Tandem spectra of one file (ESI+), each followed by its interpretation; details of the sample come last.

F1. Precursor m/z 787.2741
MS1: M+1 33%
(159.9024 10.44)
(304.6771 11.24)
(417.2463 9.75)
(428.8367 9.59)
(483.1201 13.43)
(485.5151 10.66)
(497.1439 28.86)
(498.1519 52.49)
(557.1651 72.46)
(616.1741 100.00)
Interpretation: Not annotated. Observed at 289 s. Energy setting: 50.

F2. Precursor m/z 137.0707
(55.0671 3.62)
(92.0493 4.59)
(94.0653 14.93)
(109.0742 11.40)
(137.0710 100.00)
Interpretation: Fragments: 94.0653 C6H8N+, 92.0493 C6H6N+. Ion formula C7H9N2O+; adduct and structure open. Estimated probability 1.00. Observed at 289 s. Energy setting: 50.

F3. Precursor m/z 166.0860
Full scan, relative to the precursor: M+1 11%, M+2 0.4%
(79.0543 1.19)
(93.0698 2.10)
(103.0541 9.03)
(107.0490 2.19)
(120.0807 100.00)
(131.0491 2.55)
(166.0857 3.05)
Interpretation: [M+H]+, C9H11NO2, NC(Cc1ccccc1)C(=O)O, Phenylalanine [level 2] A positional isomer or stereoisomer could give the same spectrum. (Organic acids and derivatives / Carboxylic acids and derivatives). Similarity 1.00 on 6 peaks. Observed at 289 s. Energy setting: 50.

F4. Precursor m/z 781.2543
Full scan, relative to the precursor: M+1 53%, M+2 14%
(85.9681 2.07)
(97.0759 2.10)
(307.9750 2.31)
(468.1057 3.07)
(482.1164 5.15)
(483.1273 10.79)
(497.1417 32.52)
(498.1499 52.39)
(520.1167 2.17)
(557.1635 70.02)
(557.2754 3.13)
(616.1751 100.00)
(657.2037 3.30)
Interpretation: No annotation. Observed at 289 s. Energy setting: 50.

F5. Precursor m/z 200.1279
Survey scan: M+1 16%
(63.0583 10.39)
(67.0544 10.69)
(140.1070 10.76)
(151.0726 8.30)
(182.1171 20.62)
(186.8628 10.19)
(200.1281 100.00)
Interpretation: Peaks explained: 182.1171 C10H16NO2+, 140.1070 C8H14NO+, 67.0544 C5H7+. C10H18NO3+; most likely C10H17NO3 as [M+H]+. No structure assigned. Estimated probability 0.95. Observed at 290 s. Energy setting: 50.

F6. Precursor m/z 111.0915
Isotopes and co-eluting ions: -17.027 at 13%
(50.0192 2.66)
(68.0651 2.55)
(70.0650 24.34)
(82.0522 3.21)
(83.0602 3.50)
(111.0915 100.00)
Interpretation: Fragment formulas: 83.0602 C4H7N2+, 70.0650 C4H8N+. Ion formula C6H11N2+; adduct and structure open. Estimated probability 1.00. Observed at 290 s. Energy setting: 50.

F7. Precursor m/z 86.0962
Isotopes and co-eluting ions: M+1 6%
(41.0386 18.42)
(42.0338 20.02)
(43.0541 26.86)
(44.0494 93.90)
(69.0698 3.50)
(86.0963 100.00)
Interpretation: Ion formula C5H12N+; adduct and structure open. May be an in-source fragment. Estimated probability 1.00. Observed at 290 s. Energy setting: 50.

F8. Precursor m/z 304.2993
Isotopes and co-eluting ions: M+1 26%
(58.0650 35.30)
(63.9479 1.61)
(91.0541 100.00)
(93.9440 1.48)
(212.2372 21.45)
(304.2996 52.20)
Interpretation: Fragment formulas: 212.2372 C14H30N+, 91.0541 C7H7+, 58.0650 C3H8N+. Benzododecinium, CCCCCCCCCCCC[N+](C)(C)Cc1ccccc1 or a close isomer (C21H38N, [M]+). Class: Benzene and substituted derivatives. Estimated probability 0.97. Observed at 290 s. Energy setting: 50.
Structure candidates for C21H38N [M]+, most likely first: 0.97 Benzododecinium, CCCCCCCCCCCC[N+](C)(C)Cc1ccccc1; 0.03 something else

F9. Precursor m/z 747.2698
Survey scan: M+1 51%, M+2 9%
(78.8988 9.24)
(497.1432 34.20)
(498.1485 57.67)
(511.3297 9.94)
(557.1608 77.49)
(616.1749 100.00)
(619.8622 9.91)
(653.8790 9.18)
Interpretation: No annotation. Observed at 291 s. Energy setting: 50.

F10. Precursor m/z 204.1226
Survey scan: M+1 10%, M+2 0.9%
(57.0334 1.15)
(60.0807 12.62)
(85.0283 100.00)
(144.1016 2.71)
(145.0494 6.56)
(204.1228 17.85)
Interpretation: Ion formula C9H18NO4+; adduct and structure open. Class: Carboxylic acids and derivatives. Estimated probability 1.00. Observed at 291 s. Energy setting: 50.

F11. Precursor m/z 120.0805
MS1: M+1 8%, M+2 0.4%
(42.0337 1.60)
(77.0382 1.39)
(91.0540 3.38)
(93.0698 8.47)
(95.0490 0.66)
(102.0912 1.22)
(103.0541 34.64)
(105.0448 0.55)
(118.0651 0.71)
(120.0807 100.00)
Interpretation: Ion formula C8H10N+; adduct and structure open. May be an in-source fragment. Estimated probability 1.00. Observed at 291 s. Energy setting: 50.

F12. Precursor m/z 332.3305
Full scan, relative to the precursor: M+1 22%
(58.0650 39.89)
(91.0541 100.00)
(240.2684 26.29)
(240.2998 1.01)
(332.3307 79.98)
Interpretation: Benzyl-dimethyl-tetradecylammonium, CCCCCCCCCCCCCC[N+](C)(C)Cc1ccccc1 or a close isomer (C23H42N, [M]+). Class: Benzene and substituted derivatives. Estimated probability 0.97. Observed at 291 s. Energy setting: 50.
Structure candidates for C23H42N [M]+, most likely first: 0.97 Benzyl-dimethyl-tetradecylammonium, CCCCCCCCCCCCCC[N+](C)(C)Cc1ccccc1; 0.03 something else

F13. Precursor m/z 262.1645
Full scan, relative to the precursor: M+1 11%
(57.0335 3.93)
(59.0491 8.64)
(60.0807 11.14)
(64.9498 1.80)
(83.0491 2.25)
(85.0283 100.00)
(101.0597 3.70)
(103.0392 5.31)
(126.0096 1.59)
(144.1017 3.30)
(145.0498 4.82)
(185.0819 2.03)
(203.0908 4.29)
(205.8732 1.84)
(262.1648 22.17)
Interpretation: Fragment formulas: 85.0283 C4H5O2+, 60.0807 C3H10N+. CAR 5:0;O, C12H23NO5, [M+H]+; acylcarnitine by its class-specific fragments. Only the carbons, unsaturation and extra oxygens of the chain are known. Observed at 291 s. Energy setting: 50.

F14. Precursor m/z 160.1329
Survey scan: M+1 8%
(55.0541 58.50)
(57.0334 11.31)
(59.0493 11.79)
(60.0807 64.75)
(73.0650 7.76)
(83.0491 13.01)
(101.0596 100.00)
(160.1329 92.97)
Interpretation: Fragments: 101.0596 C5H9O2+, 60.0807 C3H10N+. Ion formula C8H18NO2+; adduct and structure open. Estimated probability 1.00. Observed at 291 s. Energy setting: 50.

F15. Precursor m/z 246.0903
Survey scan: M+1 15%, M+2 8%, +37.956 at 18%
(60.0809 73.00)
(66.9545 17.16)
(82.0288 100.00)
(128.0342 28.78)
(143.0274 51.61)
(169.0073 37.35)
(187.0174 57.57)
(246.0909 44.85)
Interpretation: Ion formula C9H16N3O3S+; adduct and structure open. Class: Carboxylic acids and derivatives. Estimated probability 0.99. Observed at 291 s. Energy setting: 50.
Structure candidates for C9H15N3O3S [M+H]+, most likely first: 0.08 C[N+](C)(C)C(CC1NC(=S)NC1=O)C(=O)[O-] (in silico); 0.06 C[N+](C)(C)C(C(=O)[O-])C(O)c1c[nH]c(=S)[nH]1; 0.86 something else

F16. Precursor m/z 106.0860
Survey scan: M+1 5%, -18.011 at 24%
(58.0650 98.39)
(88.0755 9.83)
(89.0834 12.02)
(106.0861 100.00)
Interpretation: Peaks explained: 88.0755 C4H10NO+, 58.0650 C3H8N+. C4H12NO2+; most likely C4H11NO2 as [M+H]+. No structure assigned. Estimated probability 0.92. Observed at 292 s. Energy setting: 50.
Structure candidates for C4H11NO2 [M+H]+, most likely first: 0.49 2-hydroxy-N,N-dimethylethanamine oxide, C[N+](C)([O-])CCO; 0.51 something else

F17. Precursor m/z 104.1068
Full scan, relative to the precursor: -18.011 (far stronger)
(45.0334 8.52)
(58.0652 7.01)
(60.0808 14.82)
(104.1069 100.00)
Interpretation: Assigned ions: 60.0808 C3H10N+, 45.0334 C2H5O+. Choline, C[N+](C)(C)CCO; C5H14NO, [M]+. No standard was run. Class: Organonitrogen compounds. Estimated probability 0.95. Observed at 292 s. Energy setting: 50.
Structure candidates for C5H14NO [M]+, most likely first: 0.95 Choline, C[N+](C)(C)CCO; 0.05 something else

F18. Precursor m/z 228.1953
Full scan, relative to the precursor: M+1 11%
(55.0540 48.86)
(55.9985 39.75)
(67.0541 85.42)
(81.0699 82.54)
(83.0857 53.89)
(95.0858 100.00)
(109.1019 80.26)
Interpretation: Ion formula C13H26NO2+; adduct and structure open. Estimated probability 1.00. Observed at 292 s. Energy setting: 50.

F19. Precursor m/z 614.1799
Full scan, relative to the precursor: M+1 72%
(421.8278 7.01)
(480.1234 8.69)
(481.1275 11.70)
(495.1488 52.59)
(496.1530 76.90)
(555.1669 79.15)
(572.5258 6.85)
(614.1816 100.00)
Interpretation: Not annotated. Observed at 293 s. Energy setting: 50.

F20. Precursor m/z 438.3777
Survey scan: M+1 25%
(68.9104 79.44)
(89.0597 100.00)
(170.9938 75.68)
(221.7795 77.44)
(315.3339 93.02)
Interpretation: Unknown. Observed at 293 s. Energy setting: 50.

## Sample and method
Mass spectrometer: Thermo Orbitrap Exploris 240
Sample: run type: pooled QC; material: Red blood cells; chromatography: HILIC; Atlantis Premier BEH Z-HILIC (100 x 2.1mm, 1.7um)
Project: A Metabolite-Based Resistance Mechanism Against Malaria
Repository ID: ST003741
